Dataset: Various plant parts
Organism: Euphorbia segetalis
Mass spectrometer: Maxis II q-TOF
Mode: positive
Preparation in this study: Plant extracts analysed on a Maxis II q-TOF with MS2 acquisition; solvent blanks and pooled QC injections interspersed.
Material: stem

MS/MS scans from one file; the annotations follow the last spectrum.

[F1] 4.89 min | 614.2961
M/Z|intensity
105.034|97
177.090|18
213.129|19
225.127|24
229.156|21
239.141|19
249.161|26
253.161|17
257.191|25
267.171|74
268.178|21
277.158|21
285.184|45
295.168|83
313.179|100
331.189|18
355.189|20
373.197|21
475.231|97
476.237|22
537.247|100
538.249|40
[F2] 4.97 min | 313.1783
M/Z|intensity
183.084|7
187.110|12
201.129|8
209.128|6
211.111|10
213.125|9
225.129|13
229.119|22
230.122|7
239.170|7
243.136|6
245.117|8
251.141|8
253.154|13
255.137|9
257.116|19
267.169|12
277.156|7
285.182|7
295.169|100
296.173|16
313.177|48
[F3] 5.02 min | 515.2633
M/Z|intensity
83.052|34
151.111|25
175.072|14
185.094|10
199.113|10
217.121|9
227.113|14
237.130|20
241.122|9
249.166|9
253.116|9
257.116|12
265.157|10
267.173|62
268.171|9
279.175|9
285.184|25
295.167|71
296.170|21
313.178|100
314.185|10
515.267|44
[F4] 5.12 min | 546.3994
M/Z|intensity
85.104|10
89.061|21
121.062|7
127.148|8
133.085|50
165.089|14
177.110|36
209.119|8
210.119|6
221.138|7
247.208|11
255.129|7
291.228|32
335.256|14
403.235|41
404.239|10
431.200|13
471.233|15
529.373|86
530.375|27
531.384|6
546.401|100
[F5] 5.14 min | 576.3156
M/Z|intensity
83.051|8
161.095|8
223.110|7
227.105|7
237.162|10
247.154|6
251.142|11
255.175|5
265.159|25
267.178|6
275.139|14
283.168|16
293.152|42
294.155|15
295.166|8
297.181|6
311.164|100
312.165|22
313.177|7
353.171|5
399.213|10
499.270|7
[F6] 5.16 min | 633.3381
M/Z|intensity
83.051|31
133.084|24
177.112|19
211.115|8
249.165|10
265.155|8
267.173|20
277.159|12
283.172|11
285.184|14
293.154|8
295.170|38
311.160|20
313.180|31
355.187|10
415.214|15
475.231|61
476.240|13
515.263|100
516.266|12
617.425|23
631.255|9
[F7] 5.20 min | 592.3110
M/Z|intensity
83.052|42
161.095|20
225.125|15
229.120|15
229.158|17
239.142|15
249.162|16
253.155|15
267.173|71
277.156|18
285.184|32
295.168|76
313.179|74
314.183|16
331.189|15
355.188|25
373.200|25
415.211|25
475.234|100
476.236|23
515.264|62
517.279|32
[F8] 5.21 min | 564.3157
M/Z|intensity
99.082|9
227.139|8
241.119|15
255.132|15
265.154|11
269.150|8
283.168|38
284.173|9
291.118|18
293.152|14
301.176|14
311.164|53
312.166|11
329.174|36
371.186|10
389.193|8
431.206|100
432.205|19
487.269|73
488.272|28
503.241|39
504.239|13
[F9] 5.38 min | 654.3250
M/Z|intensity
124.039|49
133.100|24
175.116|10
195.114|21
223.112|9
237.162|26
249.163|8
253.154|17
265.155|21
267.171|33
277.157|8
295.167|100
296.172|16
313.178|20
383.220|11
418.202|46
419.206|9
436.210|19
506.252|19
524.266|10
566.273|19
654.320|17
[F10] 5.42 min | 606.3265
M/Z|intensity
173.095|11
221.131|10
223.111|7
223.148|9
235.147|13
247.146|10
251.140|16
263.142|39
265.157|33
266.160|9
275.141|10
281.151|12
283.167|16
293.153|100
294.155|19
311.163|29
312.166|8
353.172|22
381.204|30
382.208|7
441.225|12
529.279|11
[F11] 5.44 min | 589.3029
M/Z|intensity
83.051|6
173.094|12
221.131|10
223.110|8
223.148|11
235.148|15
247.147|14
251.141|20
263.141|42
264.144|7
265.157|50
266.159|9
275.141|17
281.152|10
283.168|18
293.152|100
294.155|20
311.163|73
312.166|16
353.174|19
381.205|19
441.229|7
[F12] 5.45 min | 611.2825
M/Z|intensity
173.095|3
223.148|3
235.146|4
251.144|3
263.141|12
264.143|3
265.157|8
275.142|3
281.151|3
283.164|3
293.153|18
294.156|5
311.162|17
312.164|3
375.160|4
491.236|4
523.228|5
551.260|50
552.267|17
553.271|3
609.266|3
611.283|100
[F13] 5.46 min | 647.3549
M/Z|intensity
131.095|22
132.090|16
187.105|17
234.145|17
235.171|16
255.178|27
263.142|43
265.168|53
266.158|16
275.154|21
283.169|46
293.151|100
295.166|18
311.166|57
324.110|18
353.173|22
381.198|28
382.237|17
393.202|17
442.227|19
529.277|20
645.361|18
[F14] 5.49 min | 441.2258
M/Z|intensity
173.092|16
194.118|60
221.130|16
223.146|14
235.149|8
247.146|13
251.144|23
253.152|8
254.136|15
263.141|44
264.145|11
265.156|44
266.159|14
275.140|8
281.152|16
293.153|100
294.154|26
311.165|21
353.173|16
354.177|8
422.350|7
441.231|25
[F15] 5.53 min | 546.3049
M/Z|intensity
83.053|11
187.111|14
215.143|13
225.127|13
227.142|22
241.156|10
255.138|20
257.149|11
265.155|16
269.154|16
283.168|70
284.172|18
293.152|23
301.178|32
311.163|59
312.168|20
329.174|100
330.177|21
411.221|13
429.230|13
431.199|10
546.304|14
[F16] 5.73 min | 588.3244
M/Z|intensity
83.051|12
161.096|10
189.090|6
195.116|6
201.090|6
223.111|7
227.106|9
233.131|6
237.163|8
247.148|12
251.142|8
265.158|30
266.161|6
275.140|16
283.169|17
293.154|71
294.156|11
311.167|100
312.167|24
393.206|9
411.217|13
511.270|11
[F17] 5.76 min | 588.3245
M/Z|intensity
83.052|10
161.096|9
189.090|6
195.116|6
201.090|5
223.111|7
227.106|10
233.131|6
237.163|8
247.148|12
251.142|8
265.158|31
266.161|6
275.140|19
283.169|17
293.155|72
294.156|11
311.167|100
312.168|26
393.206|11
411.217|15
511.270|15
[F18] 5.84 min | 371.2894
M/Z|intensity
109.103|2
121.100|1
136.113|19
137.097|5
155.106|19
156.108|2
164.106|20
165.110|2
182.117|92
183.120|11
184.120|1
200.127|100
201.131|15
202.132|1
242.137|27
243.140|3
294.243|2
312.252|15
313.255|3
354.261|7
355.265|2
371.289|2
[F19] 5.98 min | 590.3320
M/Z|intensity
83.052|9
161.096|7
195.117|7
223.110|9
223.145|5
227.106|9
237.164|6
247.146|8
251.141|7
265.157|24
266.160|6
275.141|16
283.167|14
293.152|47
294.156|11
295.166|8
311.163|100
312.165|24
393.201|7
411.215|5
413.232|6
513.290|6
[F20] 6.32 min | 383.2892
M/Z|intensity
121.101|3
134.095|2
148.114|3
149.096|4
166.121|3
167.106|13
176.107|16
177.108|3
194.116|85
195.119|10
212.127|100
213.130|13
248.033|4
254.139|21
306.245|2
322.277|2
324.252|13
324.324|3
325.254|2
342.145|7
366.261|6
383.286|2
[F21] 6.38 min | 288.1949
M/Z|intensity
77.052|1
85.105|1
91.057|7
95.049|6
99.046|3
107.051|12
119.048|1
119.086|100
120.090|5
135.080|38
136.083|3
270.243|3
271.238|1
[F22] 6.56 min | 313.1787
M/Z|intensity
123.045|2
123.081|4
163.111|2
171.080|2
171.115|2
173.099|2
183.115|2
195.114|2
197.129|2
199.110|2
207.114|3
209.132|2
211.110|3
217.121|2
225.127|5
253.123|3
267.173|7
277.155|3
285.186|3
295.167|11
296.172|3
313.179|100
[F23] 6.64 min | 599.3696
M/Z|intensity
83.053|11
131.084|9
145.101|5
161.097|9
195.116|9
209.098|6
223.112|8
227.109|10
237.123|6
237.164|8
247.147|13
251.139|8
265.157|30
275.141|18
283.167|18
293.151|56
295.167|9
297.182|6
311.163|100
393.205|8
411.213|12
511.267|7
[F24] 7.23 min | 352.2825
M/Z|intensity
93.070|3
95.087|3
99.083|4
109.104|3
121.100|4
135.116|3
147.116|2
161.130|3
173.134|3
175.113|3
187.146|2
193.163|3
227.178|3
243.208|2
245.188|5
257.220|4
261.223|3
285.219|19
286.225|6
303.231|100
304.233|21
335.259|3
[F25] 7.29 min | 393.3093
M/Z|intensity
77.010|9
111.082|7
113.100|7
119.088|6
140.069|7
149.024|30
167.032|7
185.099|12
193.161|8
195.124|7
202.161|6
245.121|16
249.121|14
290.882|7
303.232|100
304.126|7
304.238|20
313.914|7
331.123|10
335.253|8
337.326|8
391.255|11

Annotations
F1 (614.2961): The ion is C31H45NNaO10+. This ion alone may not settle the call.
F2 (313.1783): Fragments: 295.169 C20H23O2+, 257.116 C16H17O3+, 225.129 C16H17O+, 187.110 C13H15O+. The ion is C20H25O3+. May be an in-source fragment.
F3 (515.2633): The ion is C29H39O8+.
F4 (546.3994): Ion C29H56NO8+, likely [M+NH4]+ of C29H52O8; structure open. Likely class: Benzene and substituted derivatives.
Ranked candidates for C29H52O8 [M+NH4]+: CCCCCCC(C)(C)c1ccc(OCCOCCOCCOCCOCCOCCOCCO)cc1, p=0.15; CCCCCCCCCc1ccc(OCCOCCOCCOCCOCCOCCOCCO)cc1, p=0.15; CCC(C)CCC(CC)c1ccc(OCCOCCOCCOCCOCCOCCOCCO)cc1, p=0.05; CC(C)CCCCCCc1ccc(OCCOCCOCCOCCOCCOCCOCCO)cc1, p=0.04; something else, p=0.61
F5 (576.3156): Ion C31H46NO9+, likely [M+NH4]+ of C31H42O9; structure open. Likely class: Prenol lipids.
F6 (633.3381): The ion is C33H49N2O10+. This ion alone may not settle the call.
F7 (592.3110): Ion C31H46NO10+, likely [M+NH4]+ of C31H42O10; structure open.
F8 (564.3157): Ion C30H46NO9+, likely [M+NH4]+ of C30H42O9; structure open. Likely class: Prenol lipids.
F9 (654.3250): Ion C36H48NO10+, likely [M+H]+ of C36H47NO10; structure open.
F10 (606.3265): Ion C32H48NO10+, likely [M+NH4]+ of C32H44O10; structure open.
F11 (589.3029): The ion is C32H45O10+. This ion alone may not settle the call.
F12 (611.2825): Fragments: 283.164 C17H24NaO2+, 251.144 C18H19O+. Ion C32H44NaO10+, likely [M+Na]+ of C32H44O10; structure open.
F13 (647.3549): The ion is C34H51N2O10+. This ion alone may not settle the call.
F14 (441.2258): Fragment formulas: 293.153 C20H21O2+, 265.156 C19H21O+, 263.141 C19H19O+, 251.144 C18H19O+. The ion is C26H33O6+.
F15 (546.3049): The ion is C30H44NO8+.
F16 (588.3244): No annotation.
F17 (588.3245): Not annotated.
F18 (371.2894): The ion is C20H39N2O4+. Likely class: Fatty Acyls.
F19 (590.3320): Ion C32H48NO9+, likely [M+NH4]+ of C32H44O9; structure open. Likely class: Prenol lipids.
F20 (383.2892): Ion C21H39N2O4+, likely [M+NH4]+ of C21H35NO4; structure open.
F21 (288.1949): Fragments: 135.080 C9H11O+, 119.086 C9H11+, 95.049 C6H7O+. Ion C18H26NO2+, likely [M+NH4]+ of C18H22O2; structure open. Likely class: Benzene and substituted derivatives.
Ranked candidates for C18H22O2 [M+NH4]+: Dicumyl peroxide, CC(C)(OOC(C)(C)c1ccccc1)c1ccccc1, p=0.10; something else, p=0.90
F22 (313.1787): Ion formula probably C20H25O3+.
F23 (599.3696): No annotation.
F24 (352.2825): Assigned ions: 303.231 C20H31O2+, 285.219 C20H29O+, 121.100 C9H13+. Ion C21H38NO3+, likely [M+NH4]+ of C21H34O3; structure open.
F25 (393.3093): The ion is C23H41N2O3+. This ion alone may not settle the call.
